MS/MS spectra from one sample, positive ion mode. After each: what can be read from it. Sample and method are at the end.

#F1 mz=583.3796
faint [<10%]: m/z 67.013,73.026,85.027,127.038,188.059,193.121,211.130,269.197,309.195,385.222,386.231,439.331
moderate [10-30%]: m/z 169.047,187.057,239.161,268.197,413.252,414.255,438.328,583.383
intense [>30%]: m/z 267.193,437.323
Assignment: Likely formula C30H56O9 ([M+Na]+, ion C30H56NaO9+). Likely class: Fatty Acyls. Eluted at 2.8 min.
Peaks:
- 169.047 C6H10NaO4+
- 187.057 C6H12NaO5+
- 437.323 C24H46NaO5+ (loss of C6H10O4)
- 583.383 precursor
Possible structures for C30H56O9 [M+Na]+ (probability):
- 0.14 CCCCCCCCCCCC(CC(=O)OC(CCCCCCC)CC(=O)O)OC1OC(C)C(O)C(O)C1O
- 0.13 CCCCCCCCCC(CC(=O)O)OC(=O)CC(CCCCCCCCC)OC1OC(C)C(O)C(O)C1O
- 0.03 CCCCCCCCCCCC(CC(=O)O)OC(=O)CC(CCCCCCC)OC1OC(C)C(O)C(O)C1O (in silico)
- 0.70 other

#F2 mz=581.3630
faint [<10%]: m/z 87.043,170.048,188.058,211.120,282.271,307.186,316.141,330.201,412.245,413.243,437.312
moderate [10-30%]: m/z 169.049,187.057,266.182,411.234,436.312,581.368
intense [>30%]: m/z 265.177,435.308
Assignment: Likely formula C30H54O9 ([M+Na]+, ion C30H54NaO9+). Likely class: Fatty Acyls. Eluted at 2.7 min.
Peaks:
- 169.049 C8H9O4+
- 187.057 C6H12NaO5+
- 435.308 C24H44NaO5+ (loss of C6H10O4)
- 581.368 precursor
Possible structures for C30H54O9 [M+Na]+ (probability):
- 0.24 CCCCCCC=CCCCC(CC(=O)OC(CCCCCCC)CC(=O)O)OC1OC(C)C(O)C(O)C1O
- 0.76 other

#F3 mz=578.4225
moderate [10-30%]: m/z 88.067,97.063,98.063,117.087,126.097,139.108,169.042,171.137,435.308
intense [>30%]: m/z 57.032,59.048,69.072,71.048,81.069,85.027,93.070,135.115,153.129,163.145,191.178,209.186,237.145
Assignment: Likely formula C30H56O9 ([M+NH4]+, ion C30H60NO9+). Likely class: Fatty Acyls. Another ion of the same compound would help confirm this. Eluted at 2.8 min.
Peaks:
- 57.032 C3H5O+
- 59.048 C3H7O+
- 71.048 C4H7O+
- 81.069 C6H9+
- 85.027 C4H5O2+
- 93.070 C7H9+
- 135.115 C10H15+
- 171.137 C10H19O2+
- 191.178 C14H23+

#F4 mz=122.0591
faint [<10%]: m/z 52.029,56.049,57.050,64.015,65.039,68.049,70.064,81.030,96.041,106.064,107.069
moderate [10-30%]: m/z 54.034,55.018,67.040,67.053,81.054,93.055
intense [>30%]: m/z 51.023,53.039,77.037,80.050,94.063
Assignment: Ion formula C7H8NO+; adduct and structure open. Eluted at 0.5 min.
Peaks:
- 51.023 C4H3+ (loss of C3H5NO)
- 53.039 C4H5+ (loss of C3H3NO)
- 54.034 C3H4N+ (loss of C4H4O)
- 55.018 C3H3O+ (loss of C4H5N)
- 56.049 C3H6N+ (loss of C4H2O)
- 65.039 C5H5+ (loss of C2H3NO)
- 67.053 C5H7+ (loss of C2HNO)
- 68.049 C4H6N+ (loss of C3H2O)
- 77.037 C6H5+ (loss of CH3NO)
- 80.050 C5H6N+ (loss of C2H2O)
- 94.063 C6H8N+ (loss of CO)

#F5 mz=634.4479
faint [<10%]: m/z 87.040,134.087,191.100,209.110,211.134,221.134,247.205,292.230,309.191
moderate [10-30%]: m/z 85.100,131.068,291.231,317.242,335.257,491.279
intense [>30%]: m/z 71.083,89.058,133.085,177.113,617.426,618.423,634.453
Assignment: Ion formula C33H64NO10+; adduct and structure open. Eluted at 2.5 min.
Peaks:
- 85.100 C6H13+
- 89.058 C4H9O2+
- 131.068 C6H11O3+
- 133.085 C6H13O3+
- 177.113 C8H17O4+
- 211.134 C12H19O3+
- 247.205 C17H27O+
- 291.231 C19H31O2+
- 309.191 C14H29O7+
- 335.257 C21H35O3+
- 491.279 C24H43O10+ (loss of C9H21N)
- 617.426 C33H61O10+ (loss of NH3)
- 618.423 C32H60NO10+ (loss of CH4)
- 634.453 precursor

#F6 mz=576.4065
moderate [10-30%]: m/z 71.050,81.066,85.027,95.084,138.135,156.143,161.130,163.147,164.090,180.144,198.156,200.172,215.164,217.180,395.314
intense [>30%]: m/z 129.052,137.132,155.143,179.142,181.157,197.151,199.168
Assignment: Likely formula C30H54O9 ([M+NH4]+, ion C30H58NO9+). Likely class: Fatty Acyls. Eluted at 2.7 min.
Peaks:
- 71.050 C4H7O+
- 85.027 C4H5O2+
- 95.084 C7H11+
- 137.132 C10H17+
- 155.143 C10H19O+
- 163.147 C12H19+
- 164.090 C6H14NO4+
- 179.142 C12H19O+
- 181.157 C12H21O+
- 197.151 C12H21O2+
- 199.168 C12H23O2+
- 215.164 C12H23O3+
- 217.180 C12H25O3+
- 395.314 C24H43O4+ (loss of C6H15NO5)

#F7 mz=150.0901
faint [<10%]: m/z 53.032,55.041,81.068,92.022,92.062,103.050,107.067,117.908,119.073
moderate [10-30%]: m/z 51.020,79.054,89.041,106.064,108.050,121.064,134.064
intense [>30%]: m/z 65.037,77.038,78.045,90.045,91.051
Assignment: Likely formula C9H11NO ([M+H]+, ion C9H12NO+). Eluted at 3.0 min.
Peaks:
- 77.038 C6H5+ (loss of C3H7NO)
- 79.054 C6H7+ (loss of C3H5NO)
- 106.064 C7H8N+ (loss of C2H4O)
- 121.064 C8H9O+ (loss of CH3N)
Possible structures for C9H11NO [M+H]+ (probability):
- 0.05 4-(Dimethylamino)benzaldehyde, CN(C)c1ccc(C=O)cc1
- 0.04 N-(2,4-Dimethylphenyl)formamide, Cc1ccc(NC=O)c(C)c1
- 0.03 Cc1cccc2c1OCNC2 (in silico)
- 0.88 other

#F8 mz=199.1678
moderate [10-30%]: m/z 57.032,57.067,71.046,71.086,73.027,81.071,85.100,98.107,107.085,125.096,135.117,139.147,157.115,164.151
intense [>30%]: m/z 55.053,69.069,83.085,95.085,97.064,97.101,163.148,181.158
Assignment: Ion formula C12H23O2+; adduct and structure open. Eluted at 2.6 min.
Peaks:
- 55.053 C4H7+ (loss of C8H16O2)
- 57.032 C3H5O+ (loss of C9H18O)
- 69.069 C5H9+ (loss of C7H14O2)
- 71.086 C5H11+ (loss of C7H12O2)
- 73.027 C3H5O2+ (loss of C9H18)
- 81.071 C6H9+ (loss of C6H14O2)
- 83.085 C6H11+ (loss of C6H12O2)
- 85.100 C6H13+ (loss of C6H10O2)
- 95.085 C7H11+ (loss of C5H12O2)
- 97.064 C6H9O+ (loss of C6H14O)
- 97.101 C7H13+ (loss of C5H10O2)
- 107.085 C8H11+ (loss of C4H12O2)
- 125.096 C8H13O+ (loss of C4H10O)
- 135.117 C10H15+ (loss of C2H8O2)
- 139.147 C10H19+ (loss of C2H4O2)
- 163.148 C12H19+ (loss of 2 H2O)
- 181.158 C12H21O+ (loss of H2O)

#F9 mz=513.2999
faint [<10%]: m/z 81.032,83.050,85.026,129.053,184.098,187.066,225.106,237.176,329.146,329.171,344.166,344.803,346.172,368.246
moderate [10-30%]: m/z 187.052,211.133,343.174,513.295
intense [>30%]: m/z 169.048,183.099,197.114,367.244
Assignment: Likely formula C25H46O9 ([M+Na]+, ion C25H46NaO9+). Likely class: Fatty Acyls. Eluted at 2.3 min.
Peaks:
- 83.050 C5H7O+
- 85.026 C2H6NaO2+
- 183.099 C8H16NaO3+
- 197.114 C9H18NaO3+
- 211.133 C12H19O3+
- 367.244 C19H36NaO5+ (loss of C6H10O4)
Possible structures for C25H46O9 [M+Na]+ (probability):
- 0.24 CCCCCCCC(CC(=O)O)OC(=O)CC(CCCCCC)OC1OC(C)C(O)C(O)C1O
- 0.03 CCCCCCCC(CC(=O)OC(CCCCCC)CC(=O)O)OC1OC(C)C(O)C(O)C1O (in silico)
- 0.73 other

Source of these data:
Species: Antarctic bacteria
MS platform: Agilent QTOF
Preparation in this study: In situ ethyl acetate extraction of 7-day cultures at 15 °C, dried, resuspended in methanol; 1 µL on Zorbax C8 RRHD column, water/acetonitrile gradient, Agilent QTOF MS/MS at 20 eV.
Sample metadata: treatment: untreated control; medium: GYA
Project: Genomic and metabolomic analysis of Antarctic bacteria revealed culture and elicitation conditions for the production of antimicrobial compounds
